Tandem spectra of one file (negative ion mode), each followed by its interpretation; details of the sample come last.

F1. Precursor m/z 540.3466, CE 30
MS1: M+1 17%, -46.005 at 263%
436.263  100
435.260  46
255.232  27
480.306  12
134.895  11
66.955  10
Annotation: Unassigned. Observed at 6.8 min.

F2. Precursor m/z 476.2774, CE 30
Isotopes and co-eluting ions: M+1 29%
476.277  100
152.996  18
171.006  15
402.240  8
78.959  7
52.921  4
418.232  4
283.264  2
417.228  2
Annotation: The ion is C23H43NO7P-. Observed at 6.8 min.
Fragment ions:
  78.959: O3P-
  152.996: C3H6O5P-
  171.006: C3H8O6P-
  283.264: C18H35O2-
  402.240: C20H37NO5P-
  417.228: C20H36NO6P-•
  476.277: C23H43NO7P- precursor

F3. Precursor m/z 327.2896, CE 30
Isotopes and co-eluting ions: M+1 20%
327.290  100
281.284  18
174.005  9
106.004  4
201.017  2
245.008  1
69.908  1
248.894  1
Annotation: The ion is C20H39O3-. Observed at 6.8 min.
Fragment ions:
  281.284: C19H37O-
  327.290: C20H39O3- precursor

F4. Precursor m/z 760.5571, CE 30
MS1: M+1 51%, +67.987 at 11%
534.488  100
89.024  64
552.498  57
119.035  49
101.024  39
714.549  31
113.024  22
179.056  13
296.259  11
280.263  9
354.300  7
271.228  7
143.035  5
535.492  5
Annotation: The ion is C41H78NO11-. Observed at 6.8 min.
Fragment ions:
  89.024: C3H5O3-
  101.024: C4H5O3-
  113.024: C5H5O3-
  119.035: C4H7O4-
  143.035: C6H7O4-
  179.056: C6H11O6-
  271.228: C16H31O3-
  280.263: C18H34NO-
  296.259: C18H34NO2-
  354.300: C21H40NO3-
  534.488: C34H64NO3-
  552.498: C34H66NO4-
  714.549: C40H76NO9-

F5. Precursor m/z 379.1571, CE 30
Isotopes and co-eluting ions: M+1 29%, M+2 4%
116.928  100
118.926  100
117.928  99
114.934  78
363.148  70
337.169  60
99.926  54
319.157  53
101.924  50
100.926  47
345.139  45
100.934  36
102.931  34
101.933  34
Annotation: Unassigned. Observed at 6.8 min.

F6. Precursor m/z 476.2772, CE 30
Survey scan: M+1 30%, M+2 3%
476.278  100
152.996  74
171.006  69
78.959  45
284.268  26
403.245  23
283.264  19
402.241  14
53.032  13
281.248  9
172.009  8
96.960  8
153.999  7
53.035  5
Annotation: The ion is C23H43NO7P-. Observed at 6.8 min.
Fragment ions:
  78.959: O3P-
  152.996: C3H6O5P-
  171.006: C3H8O6P-
  281.248: C18H33O2-
  283.264: C18H35O2-
  402.241: C20H37NO5P-
  476.278: C23H43NO7P- precursor

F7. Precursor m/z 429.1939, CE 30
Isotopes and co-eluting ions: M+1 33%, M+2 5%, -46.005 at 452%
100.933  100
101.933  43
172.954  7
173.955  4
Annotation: No confident match or formula. Observed at 6.9 min.

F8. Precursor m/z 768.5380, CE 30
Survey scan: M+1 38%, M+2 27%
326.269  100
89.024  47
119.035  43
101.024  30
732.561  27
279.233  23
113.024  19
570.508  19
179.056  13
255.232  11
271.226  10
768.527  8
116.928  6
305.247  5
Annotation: Ion C40H79ClNO10-, likely [M+Cl]- of C40H79NO10; structure open. Observed at 6.9 min.
Fragment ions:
  89.024: C3H5O3-
  101.024: C4H5O3-
  113.024: C5H5O3-
  119.035: C4H7O4-
  179.056: C6H11O6-
  255.232: C16H31O2-
  279.233: C18H31O2-
  305.247: C20H33O2-
  326.269: C19H36NO3-
  570.508: C34H68NO5-
  732.561: C40H78NO10-

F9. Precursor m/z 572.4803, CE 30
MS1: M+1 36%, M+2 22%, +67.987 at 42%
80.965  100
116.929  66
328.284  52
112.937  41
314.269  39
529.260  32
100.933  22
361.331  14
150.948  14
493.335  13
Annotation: No confident match or formula. Observed at 6.9 min.

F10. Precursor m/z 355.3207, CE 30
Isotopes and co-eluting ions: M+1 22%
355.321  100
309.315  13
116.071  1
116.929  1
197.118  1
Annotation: The ion is C22H43O3-. Observed at 6.9 min.
Fragment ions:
  309.315: C21H41O-
  355.321: C22H43O3- precursor

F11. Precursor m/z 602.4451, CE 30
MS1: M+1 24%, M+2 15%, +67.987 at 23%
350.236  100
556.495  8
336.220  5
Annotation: Ion C33H64NO6S-, likely [M-H]- of C33H65NO6S; structure open. Class: Fatty Acyls. Observed at 6.9 min.
Fragment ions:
  336.220: C16H34NO4S-
  350.236: C17H36NO4S-

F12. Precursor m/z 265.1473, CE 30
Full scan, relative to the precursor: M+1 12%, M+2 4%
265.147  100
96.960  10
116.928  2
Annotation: Dodecyl sulfate, CCCCCCCCCCCCOS(=O)(=O)O or a close isomer (C12H26O4S, [M-H]-). Observed at 6.9 min.
Candidates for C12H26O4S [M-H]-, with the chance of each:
  Dodecyl sulfate, CCCCCCCCCCCCOS(=O)(=O)O, p=91%
  not listed, p=9%
Fragment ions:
  96.960: HO4S-
  265.147: C12H25O4S- precursor

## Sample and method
Species: Mus musculus
Instrument: Thermo Orbitrap Exploris 120
Extract: 80% methanol-water
Dose: 12 mg/kg
Time: 8 weeks
Strain: C57BL/6J
Treatment: sodium fluoride (gavage)
Material: ileal contents
Data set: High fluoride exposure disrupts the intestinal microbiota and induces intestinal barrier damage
